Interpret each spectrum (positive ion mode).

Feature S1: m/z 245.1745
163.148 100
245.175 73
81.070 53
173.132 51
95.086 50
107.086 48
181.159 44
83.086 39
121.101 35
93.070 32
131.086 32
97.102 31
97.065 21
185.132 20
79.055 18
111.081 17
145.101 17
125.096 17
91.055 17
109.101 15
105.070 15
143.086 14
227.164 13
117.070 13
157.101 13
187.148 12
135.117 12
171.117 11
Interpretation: Formula C13H24O4, ion [M+H]+. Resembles Brassylic acid (O=C(O)CCCCCCCCCCCC(=O)O) but not peak for peak; possibly an isomer. Lipid shorthand: FA 13:1;O2. Chain, branch and double-bond positions are not determined. Observed at 8.6 min.
Fragment ions: 79.055 C6H7+ | 81.070 C6H9+ | 83.086 C6H11+ | 91.055 C7H7+ | 93.070 C7H9+ | 95.086 C7H11+ | 97.065 C6H9O+ | 97.102 C7H13+ | 105.070 C8H9+ | 107.086 C8H11+ | 109.101 C8H13+ | 111.081 C7H11O+ | 125.096 C8H13O+ | 135.117 C10H15+ | 163.148 C12H19+ (CH6O4 lost) | 173.132 C13H17+ (H8O4 lost) | 181.159 C12H21O+ (CH2O2 + H2O lost) | 227.164 C13H23O3+ (H2O lost) | 245.175 precursor

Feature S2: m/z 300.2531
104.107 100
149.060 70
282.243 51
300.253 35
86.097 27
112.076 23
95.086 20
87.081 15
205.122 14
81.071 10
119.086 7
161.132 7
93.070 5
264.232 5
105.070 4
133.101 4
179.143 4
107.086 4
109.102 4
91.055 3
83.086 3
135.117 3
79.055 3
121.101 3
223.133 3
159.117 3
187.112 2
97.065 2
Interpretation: Ion C17H34NO3+, likely [M+H]+ of C17H33NO3; structure open. Confidence 0.91. Observed at 8.3 min.
Fragment ions: 81.071 C6H9+ | 86.097 C5H12N+ | 87.081 C5H11O+ | 93.070 C7H9+ | 95.086 C7H11+ | 104.107 C5H14NO+ | 105.070 C8H9+ | 112.076 C6H10NO+ | 119.086 C9H11+ | 161.132 C12H17+ | 264.232 C17H30NO+ (2 H2O lost) | 282.243 C17H32NO2+ (H2O lost) | 300.253 precursor

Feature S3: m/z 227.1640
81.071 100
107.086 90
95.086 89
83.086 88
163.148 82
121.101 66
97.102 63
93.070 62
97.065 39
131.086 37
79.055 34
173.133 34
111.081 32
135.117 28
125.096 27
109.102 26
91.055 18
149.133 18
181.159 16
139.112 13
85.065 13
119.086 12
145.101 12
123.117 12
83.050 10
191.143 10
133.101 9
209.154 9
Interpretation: [M+H-H2O]+, C13H24O4, O=C(O)CCCCCCCCCCCC(=O)O, Brassylic acid [level 2] Chain isomers are possible. Observed at 8.5 min.
Fragment ions: 79.055 C6H7+ | 81.071 C6H9+ | 83.050 C5H7O+ | 83.086 C6H11+ | 85.065 C5H9O+ | 91.055 C7H7+ | 93.070 C7H9+ | 95.086 C7H11+ | 97.065 C6H9O+ | 97.102 C7H13+ | 107.086 C8H11+ | 109.102 C8H13+ | 111.081 C7H11O+ | 119.086 C9H11+ | 123.117 C9H15+ | 125.096 C8H13O+ | 135.117 C10H15+ (C3H8O3 lost) | 139.112 C9H15O+ (C4H8O2 lost) | 149.133 C11H17+ (C2H6O3 lost) | 163.148 C12H19+ (CH2O2 + H2O lost) | 173.133 C13H17+ (3 H2O lost) | 181.159 C12H21O+ (CH2O2 lost) | 191.143 C13H19O+ (2 H2O lost) | 209.154 C13H21O2+ (H2O lost)

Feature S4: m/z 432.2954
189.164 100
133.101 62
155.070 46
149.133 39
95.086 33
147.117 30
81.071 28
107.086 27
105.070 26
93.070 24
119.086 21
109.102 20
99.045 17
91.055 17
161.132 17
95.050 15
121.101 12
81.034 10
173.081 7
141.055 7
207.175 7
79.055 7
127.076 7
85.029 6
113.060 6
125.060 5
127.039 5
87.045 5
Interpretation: Ion C22H42NO7+, likely [M+NH4]+ of C22H38O7; structure open. Confidence 0.99. Observed at 8.5 min.
Fragment ions: 79.055 C6H7+ | 81.034 C5H5O+ | 81.071 C6H9+ | 85.029 C4H5O2+ | 87.045 C4H7O2+ | 91.055 C7H7+ | 93.070 C7H9+ | 95.050 C6H7O+ | 95.086 C7H11+ | 99.045 C5H7O2+ | 105.070 C8H9+ | 107.086 C8H11+ | 109.102 C8H13+ | 113.060 C6H9O2+ | 119.086 C9H11+ | 125.060 C7H9O2+ | 127.039 C6H7O3+ | 127.076 C7H11O2+ | 141.055 C7H9O3+ | 147.117 C11H15+ | 149.133 C11H17+ | 155.070 C8H11O3+ | 161.132 C12H17+ | 173.081 C8H13O4+ | 189.164 C14H21+ | 207.175 C14H23O+

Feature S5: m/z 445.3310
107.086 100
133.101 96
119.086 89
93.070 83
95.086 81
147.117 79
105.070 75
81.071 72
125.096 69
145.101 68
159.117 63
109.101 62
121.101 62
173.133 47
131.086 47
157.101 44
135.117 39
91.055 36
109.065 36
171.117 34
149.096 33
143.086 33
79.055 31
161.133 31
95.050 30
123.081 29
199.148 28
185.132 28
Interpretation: The ion is C28H45O4+. Confidence 1.00. Observed at 8.6 min.
Fragment ions: 79.055 C6H7+ | 81.071 C6H9+ | 91.055 C7H7+ | 93.070 C7H9+ | 95.050 C6H7O+ | 95.086 C7H11+ | 105.070 C8H9+ | 107.086 C8H11+ | 109.065 C7H9O+ | 109.101 C8H13+ | 119.086 C9H11+ | 125.096 C8H13O+ | 135.117 C10H15+ | 143.086 C11H11+ | 147.117 C11H15+ | 149.096 C10H13O+ | 157.101 C12H13+ | 159.117 C12H15+ | 161.133 C12H17+ | 171.117 C13H15+ | 173.133 C13H17+ | 185.132 C14H17+ | 199.148 C15H19+

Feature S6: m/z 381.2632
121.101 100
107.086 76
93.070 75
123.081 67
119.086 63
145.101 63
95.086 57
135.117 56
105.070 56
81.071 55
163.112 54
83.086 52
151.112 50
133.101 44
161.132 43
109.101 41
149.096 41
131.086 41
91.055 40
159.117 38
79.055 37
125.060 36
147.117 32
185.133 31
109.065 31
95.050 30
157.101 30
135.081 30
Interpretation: The ion is C22H37O5+. Confidence 1.00. Observed at 8.5 min.
Fragment ions: 79.055 C6H7+ | 81.071 C6H9+ | 83.086 C6H11+ | 91.055 C7H7+ | 93.070 C7H9+ | 95.050 C6H7O+ | 95.086 C7H11+ | 105.070 C8H9+ | 107.086 C8H11+ | 109.065 C7H9O+ | 109.101 C8H13+ | 119.086 C9H11+ | 125.060 C7H9O2+ | 135.081 C9H11O+ | 135.117 C10H15+ | 147.117 C11H15+ | 149.096 C10H13O+ | 151.112 C10H15O+ | 157.101 C12H13+ | 159.117 C12H15+ | 161.132 C12H17+ | 163.112 C11H15O+ | 185.133 C14H17+

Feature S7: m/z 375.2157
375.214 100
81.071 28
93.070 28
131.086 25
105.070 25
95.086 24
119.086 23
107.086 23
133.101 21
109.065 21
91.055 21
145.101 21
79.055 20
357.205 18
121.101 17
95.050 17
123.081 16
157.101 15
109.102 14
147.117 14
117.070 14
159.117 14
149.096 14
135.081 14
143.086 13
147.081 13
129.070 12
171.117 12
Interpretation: Level 3: related to the [M+H]+ ion of Normethandrone, CC1(O)CCC2C3CCC4=CC(=O)CCC4C3CCC21C, with +C3H2O3 (+86.0004 Da). Likely C22H30O5, observed as [M+H]+. The link is tentative. Observed at 8.5 min.
Fragment ions: 79.055 C6H7+ | 81.071 C6H9+ | 91.055 C7H7+ | 93.070 C7H9+ | 95.086 C7H11+ | 105.070 C8H9+ | 107.086 C8H11+ | 109.065 C7H9O+ | 109.102 C8H13+ | 117.070 C9H9+ | 119.086 C9H11+ | 129.070 C10H9+ | 135.081 C9H11O+ | 143.086 C11H11+ | 147.081 C10H11O+ | 147.117 C11H15+ | 149.096 C10H13O+ | 157.101 C12H13+ | 159.117 C12H15+ | 171.117 C13H15+ | 375.214 precursor

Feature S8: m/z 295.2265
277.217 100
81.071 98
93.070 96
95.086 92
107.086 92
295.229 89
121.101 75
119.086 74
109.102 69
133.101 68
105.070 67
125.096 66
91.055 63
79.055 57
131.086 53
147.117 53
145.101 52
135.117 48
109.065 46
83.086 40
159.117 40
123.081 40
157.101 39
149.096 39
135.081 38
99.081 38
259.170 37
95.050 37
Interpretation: Level 3: C18H30O3 | [M+H]+ | FA 18:3;O or isomer. Observed at 8.3 min.
Fragment ions: 79.055 C6H7+ | 81.071 C6H9+ | 83.086 C6H11+ | 91.055 C7H7+ | 93.070 C7H9+ | 95.050 C6H7O+ | 95.086 C7H11+ | 99.081 C6H11O+ | 105.070 C8H9+ | 107.086 C8H11+ | 109.102 C8H13+ | 119.086 C9H11+ | 125.096 C8H13O+ | 135.117 C10H15+ | 147.117 C11H15+ | 159.117 C12H15+ | 277.217 C18H29O2+ (H2O lost) | 295.229 precursor

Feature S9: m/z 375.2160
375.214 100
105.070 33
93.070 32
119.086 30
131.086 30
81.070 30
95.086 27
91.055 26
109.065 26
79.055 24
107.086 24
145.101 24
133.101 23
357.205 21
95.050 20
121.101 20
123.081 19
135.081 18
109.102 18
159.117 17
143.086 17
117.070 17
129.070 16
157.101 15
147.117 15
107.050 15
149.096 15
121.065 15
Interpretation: No annotation. Observed at 8.4 min.

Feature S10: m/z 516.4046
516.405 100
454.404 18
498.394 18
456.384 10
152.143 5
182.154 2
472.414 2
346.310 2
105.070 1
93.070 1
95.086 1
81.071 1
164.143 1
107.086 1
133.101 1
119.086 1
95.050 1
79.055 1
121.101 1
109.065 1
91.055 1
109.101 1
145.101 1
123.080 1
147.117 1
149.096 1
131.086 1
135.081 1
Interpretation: The ion is C32H54NO4+. Confidence 0.98. Observed at 8.4 min.
Fragment ions: 79.055 C6H7+ | 81.071 C6H9+ | 91.055 C7H7+ | 93.070 C7H9+ | 95.050 C6H7O+ | 95.086 C7H11+ | 105.070 C8H9+ | 107.086 C8H11+ | 109.065 C7H9O+ | 109.101 C8H13+ | 119.086 C9H11+ | 147.117 C11H15+ | 149.096 C10H13O+ | 152.143 C10H18N+ | 164.143 C11H18N+ | 182.154 C11H20NO+ | 346.310 C23H40NO+ | 454.404 C31H52NO+ (CH2O3 lost) | 456.384 C30H50NO2+ (C2H4O2 lost) | 472.414 C31H54NO2+ (CO2 lost) | 498.394 C32H52NO3+ (H2O lost) | 516.405 precursor

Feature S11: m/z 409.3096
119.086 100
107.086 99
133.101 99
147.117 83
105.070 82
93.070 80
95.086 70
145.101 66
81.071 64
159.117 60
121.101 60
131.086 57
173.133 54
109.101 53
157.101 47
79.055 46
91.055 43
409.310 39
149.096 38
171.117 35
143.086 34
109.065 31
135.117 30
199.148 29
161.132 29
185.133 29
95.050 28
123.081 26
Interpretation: The ion is C28H41O2+. Confidence 0.99. Observed at 8.3 min.
Fragment ions: 79.055 C6H7+ | 81.071 C6H9+ | 91.055 C7H7+ | 93.070 C7H9+ | 95.050 C6H7O+ | 95.086 C7H11+ | 105.070 C8H9+ | 107.086 C8H11+ | 109.065 C7H9O+ | 109.101 C8H13+ | 119.086 C9H11+ | 135.117 C10H15+ | 143.086 C11H11+ | 147.117 C11H15+ | 149.096 C10H13O+ | 157.101 C12H13+ | 159.117 C12H15+ | 161.132 C12H17+ | 171.117 C13H15+ | 173.133 C13H17+ | 185.133 C14H17+ | 199.148 C15H19+ | 409.310 precursor

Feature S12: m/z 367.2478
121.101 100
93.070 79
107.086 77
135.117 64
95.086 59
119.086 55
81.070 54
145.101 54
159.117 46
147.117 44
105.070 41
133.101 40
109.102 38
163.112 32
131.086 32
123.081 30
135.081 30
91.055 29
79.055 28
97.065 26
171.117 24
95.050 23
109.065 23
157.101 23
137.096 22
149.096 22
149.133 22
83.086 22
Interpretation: The ion is C21H35O5+. Confidence 1.00. Observed at 8.5 min.
Fragment ions: 79.055 C6H7+ | 81.070 C6H9+ | 83.086 C6H11+ | 91.055 C7H7+ | 93.070 C7H9+ | 95.050 C6H7O+ | 95.086 C7H11+ | 97.065 C6H9O+ | 105.070 C8H9+ | 107.086 C8H11+ | 109.065 C7H9O+ | 109.102 C8H13+ | 119.086 C9H11+ | 135.081 C9H11O+ | 135.117 C10H15+ | 137.096 C9H13O+ | 147.117 C11H15+ | 149.096 C10H13O+ | 149.133 C11H17+ | 157.101 C12H13+ | 159.117 C12H15+ | 163.112 C11H15O+ | 171.117 C13H15+

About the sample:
Source given for the study: environmental samples
Acquired on: Q Exactive
Extract: PPL solid-phase extraction
Setting: sea foam
Material: seawater dissolved organic matter
Method: positive mode
Study: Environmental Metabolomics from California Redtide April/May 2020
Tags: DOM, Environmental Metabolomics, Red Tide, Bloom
